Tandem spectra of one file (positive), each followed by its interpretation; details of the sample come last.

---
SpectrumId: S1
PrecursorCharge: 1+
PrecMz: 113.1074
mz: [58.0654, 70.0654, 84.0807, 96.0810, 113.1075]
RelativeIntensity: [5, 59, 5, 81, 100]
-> Assigned ions: 96.0810 C6H10N+, 70.0654 C4H8N+, 58.0654 C3H8N+. C6H13N2+; most likely C6H12N2 as [M+H]+. No structure assigned. Confidence 0.95. It comes off at 7.8 min. CE 30.

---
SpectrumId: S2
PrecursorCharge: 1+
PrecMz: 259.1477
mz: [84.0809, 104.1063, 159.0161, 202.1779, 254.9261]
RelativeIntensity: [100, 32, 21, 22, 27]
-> Unassigned. It comes off at 7.8 min. CE 30.

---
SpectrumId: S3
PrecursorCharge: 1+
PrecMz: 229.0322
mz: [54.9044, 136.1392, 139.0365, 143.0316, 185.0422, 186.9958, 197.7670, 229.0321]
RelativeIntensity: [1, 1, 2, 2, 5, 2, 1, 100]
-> Main product ions: 185.0422 C6H10NaO5+, 143.0316 C4H8NaO4+, 139.0365 C5H8NaO3+. C7H10NaO7+; most likely C7H10O7 as [M+Na]+. No structure assigned. Confidence 0.94. It comes off at 7.8 min. CE 30.

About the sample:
Organism: Arabidopsis thaliana
MS platform: Thermo Q Exactive HF hybrid Orbitrap
Material: plant tissue
Method: HILIC amide, positive mode
Project: Arabidopsis Nit1 knockout metabolomics
